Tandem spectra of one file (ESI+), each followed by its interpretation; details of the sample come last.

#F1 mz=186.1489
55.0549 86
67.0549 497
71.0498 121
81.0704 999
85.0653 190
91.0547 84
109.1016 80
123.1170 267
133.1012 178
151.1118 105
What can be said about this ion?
The ion is C10H20NO2+. Retention time: 6.0 min.

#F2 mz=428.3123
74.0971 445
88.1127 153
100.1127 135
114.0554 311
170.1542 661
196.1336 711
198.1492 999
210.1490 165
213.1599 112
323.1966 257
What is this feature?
The ion is C22H42N3O5+. Likely class: Fatty Acyls. Retention time: 5.5 min.

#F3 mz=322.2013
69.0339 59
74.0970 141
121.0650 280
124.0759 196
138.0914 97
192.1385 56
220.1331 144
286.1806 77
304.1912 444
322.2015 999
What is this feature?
The ion is C18H28NO4+. Retention time: 6.3 min.

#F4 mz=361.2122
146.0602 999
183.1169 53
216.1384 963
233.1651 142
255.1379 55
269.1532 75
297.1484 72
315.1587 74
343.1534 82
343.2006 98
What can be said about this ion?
C20H29N2O4+; most likely C20H28N2O4 as [M+H]+. No structure assigned. Retention time: 5.7 min.

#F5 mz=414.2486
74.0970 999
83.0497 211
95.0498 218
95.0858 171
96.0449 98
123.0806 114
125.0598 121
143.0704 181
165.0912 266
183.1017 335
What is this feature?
The ion is C21H36NO7+. Retention time: 6.3 min.

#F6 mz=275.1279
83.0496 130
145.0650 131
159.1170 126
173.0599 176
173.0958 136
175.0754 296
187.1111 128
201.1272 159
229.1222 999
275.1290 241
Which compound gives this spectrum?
The ion is C16H19O4+. Retention time: 6.2 min.

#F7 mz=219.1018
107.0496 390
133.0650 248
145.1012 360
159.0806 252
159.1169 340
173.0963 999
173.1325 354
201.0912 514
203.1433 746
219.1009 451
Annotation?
The ion is C13H15O3+. Retention time: 5.6 min.

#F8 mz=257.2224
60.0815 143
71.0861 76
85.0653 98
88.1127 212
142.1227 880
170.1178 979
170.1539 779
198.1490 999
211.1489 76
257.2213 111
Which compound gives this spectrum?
C14H29N2O2+; most likely C14H28N2O2 as [M+H]+. No structure assigned. Retention time: 5.7 min.

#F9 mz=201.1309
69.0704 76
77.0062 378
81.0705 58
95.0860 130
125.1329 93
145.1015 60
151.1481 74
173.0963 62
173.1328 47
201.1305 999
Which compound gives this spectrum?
The ion is C11H21OS+. Retention time: 6.3 min.

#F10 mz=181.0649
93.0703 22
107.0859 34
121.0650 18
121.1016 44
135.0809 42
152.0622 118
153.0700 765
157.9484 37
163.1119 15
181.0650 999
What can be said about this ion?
The ion is C13H9O+. Retention time: 5.7 min.
Chance of each structure: Fluorenone, O=C1c2ccccc2-c2ccccc21 as [M+H]+, p=0.30; 2-phenylbenzoic acid, O=C(O)c1ccccc1-c1ccccc1 as [M+H-H2O]+, p=0.03; none of these, p=0.67

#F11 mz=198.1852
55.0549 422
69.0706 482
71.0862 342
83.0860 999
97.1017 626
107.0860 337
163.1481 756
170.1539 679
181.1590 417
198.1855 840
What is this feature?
The ion is C12H24NO+. Retention time: 6.1 min.

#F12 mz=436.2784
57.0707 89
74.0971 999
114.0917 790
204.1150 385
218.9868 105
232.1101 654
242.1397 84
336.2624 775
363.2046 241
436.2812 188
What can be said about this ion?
C21H39N3NaO5+; most likely C21H39N3O5 as [M+Na]+. No structure assigned. Likely class: Fatty Acyls. Another ion of the same compound would help confirm this. Retention time: 5.4 min.

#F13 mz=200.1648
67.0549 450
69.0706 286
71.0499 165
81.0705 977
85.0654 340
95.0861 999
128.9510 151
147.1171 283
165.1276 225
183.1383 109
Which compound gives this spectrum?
The ion is C11H22NO2+. Retention time: 5.6 min.

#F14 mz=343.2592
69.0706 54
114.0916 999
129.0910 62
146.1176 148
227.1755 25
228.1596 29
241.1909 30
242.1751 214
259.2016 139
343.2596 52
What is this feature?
C18H35N2O4+; most likely C18H34N2O4 as [M+H]+. No structure assigned. Likely class: Fatty Acyls. Retention time: 6.2 min.

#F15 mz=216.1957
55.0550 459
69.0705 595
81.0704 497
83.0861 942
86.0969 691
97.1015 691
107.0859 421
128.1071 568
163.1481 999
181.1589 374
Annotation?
The ion is C12H26NO2+. Retention time: 6.1 min.

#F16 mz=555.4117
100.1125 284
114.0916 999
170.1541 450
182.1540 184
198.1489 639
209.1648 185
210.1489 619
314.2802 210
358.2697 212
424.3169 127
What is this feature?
C29H55N4O6+; most likely C29H54N4O6 as [M+H]+. No structure assigned. Likely class: Fatty Acyls. Retention time: 6.0 min.

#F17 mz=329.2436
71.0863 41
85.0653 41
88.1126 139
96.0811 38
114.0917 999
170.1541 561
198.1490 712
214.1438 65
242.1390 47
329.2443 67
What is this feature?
The ion is C17H33N2O4+. Likely class: Fatty Acyls. Retention time: 5.5 min.

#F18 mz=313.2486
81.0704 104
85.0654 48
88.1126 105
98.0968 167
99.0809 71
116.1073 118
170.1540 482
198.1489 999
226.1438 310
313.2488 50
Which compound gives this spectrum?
The ion is C17H33N2O3+. Retention time: 5.7 min.

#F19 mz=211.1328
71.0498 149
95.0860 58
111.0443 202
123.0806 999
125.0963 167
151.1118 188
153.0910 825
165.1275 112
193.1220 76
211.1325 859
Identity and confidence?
The ion is C12H19O3+. Retention time: 6.0 min.

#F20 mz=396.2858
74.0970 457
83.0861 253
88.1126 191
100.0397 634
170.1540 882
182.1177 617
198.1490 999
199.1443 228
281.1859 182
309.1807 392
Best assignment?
The ion is C21H38N3O4+. Retention time: 6.3 min.

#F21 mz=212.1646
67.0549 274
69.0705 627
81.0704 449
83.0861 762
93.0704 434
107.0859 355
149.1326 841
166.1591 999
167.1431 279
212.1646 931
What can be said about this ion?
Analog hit: Dodecanedioic acid | O=C(O)CCCCCCCCCCC(=O)O | [M+H-H2O]+ | delta -0.9840 | +HN -O. That gives C12H22NO2+. Reads as O replaced by NH (such as acid to amide). The formula is firmer than the structure. Retention time: 6.0 min.

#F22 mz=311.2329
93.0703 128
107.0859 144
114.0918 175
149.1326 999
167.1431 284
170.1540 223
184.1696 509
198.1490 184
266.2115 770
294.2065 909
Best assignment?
Best ion formula, uncertain: C17H31N2O3+. Retention time: 5.5 min.

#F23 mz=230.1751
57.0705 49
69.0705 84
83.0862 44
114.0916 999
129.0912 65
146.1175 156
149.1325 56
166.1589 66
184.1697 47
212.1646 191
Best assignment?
Level 3: related to the [M+H]+ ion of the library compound, CCCCC(=O)NCCCCCC(=O)O, with +CH2 (+14.0157 Da). That gives C12H23NO3 ([M+H]+). Treat the relationship as a lead only. Retention time: 6.0 min.

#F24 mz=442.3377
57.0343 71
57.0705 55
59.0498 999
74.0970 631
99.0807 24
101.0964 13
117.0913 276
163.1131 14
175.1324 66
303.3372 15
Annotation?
The ion is C21H48NO8+. Likely class: Organooxygen compounds. Retention time: 6.3 min.

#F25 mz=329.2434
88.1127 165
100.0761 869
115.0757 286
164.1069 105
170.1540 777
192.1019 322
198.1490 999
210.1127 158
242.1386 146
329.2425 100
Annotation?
C17H33N2O4+; most likely C17H32N2O4 as [M+H]+. No structure assigned. Retention time: 6.1 min.

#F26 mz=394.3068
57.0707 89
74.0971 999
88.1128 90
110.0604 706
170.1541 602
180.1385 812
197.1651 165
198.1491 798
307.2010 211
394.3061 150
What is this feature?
The ion is C22H40N3O3+. Retention time: 5.6 min.

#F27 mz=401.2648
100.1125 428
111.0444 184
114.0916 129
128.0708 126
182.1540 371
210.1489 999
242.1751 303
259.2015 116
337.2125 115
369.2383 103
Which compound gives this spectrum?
C20H37N2O6+; most likely C20H36N2O6 as [M+H]+. No structure assigned. Likely class: Fatty Acyls. Retention time: 5.7 min.
Chance of each structure for C20H36N2O6 [M+H]+: COC(=O)CCCCC(=O)NCCCCCCNC(=O)CCCCC(=O)OC, p=0.24; O=C(O)CCCCCC(=O)NCCCCCCNC(=O)CCCCCC(=O)O, p=0.03; none of these, p=0.73

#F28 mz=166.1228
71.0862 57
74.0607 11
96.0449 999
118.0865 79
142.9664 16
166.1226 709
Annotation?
The ion is C10H16NO+. Retention time: 5.4 min.

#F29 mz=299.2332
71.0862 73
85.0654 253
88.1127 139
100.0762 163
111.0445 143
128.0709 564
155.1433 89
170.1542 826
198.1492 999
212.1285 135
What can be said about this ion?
The ion is C16H31N2O3+. Retention time: 5.6 min.

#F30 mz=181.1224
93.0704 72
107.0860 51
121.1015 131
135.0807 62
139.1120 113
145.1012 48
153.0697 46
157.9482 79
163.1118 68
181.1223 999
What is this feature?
The ion is C11H17O2+. Retention time: 6.2 min.

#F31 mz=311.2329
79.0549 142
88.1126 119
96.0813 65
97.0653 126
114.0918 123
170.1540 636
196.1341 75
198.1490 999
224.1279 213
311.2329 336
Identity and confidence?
The ion is C17H31N2O3+. Retention time: 5.9 min.

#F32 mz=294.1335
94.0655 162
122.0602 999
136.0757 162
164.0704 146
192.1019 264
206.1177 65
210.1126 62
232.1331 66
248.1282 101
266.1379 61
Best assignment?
The ion is C15H20NO5+. Retention time: 5.9 min.

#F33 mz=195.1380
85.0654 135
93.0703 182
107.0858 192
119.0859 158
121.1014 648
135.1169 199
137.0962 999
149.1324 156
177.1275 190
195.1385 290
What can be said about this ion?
The ion is C12H19O2+. Retention time: 6.0 min.

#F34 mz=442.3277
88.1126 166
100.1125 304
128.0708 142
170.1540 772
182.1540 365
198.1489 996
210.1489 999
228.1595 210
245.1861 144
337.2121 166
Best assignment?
The ion is C23H44N3O5+. Retention time: 5.8 min.

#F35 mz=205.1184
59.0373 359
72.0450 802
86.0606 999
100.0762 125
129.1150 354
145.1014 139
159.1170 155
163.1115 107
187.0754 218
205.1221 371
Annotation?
C8H17N2O4+; most likely C8H16N2O4 as [M+H]+. No structure assigned. Retention time: 5.8 min.
Chance of each structure for C8H16N2O4 [M+H]+: (8-amino-8-oxooctyl) nitrate, NC(=O)CCCCCCCO[N+](=O)[O-], p=0.37; none of these, p=0.63

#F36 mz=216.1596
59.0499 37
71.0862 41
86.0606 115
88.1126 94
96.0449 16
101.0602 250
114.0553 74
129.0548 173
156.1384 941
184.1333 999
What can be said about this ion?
C11H22NO3+; most likely C11H21NO3 as [M+H]+. No structure assigned. Likely class: Fatty Acyls. Retention time: 5.8 min.

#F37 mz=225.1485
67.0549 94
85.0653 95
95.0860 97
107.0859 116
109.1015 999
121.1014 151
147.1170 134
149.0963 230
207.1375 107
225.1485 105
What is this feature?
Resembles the [M+H]+ spectrum of 7-methylidene-10-oxo-4-propan-2-ylundec-5-enoic acid (C=C(C=CC(CCC(=O)O)C(C)C)CCC(C)=O, m/z 253.1798); the precursor differs by -C2H4. Ion C13H21O3+, neutral C13H20O3. Treat the relationship as a lead only. Retention time: 6.3 min.

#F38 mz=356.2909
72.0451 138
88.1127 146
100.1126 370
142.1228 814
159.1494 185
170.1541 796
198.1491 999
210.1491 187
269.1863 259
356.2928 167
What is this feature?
The ion is C19H38N3O3+. Retention time: 5.4 min.

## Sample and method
Source given for the study: environmental samples
Acquired on: Q Exactive HF
Preparation in this study: Seawater DOM solid-phase extracted on PPL cartridges; LC-MS/MS in positive mode on a Q Exactive HF.
Material: seawater dissolved organic matter
Setting: incubation experiment E1
Extract: PPL solid-phase extraction
Method: LC-MS/MS positive mode, Q Exactive HF
Dataset: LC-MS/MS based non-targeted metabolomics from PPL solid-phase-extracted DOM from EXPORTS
Tags: DOM, LC-MS/MS
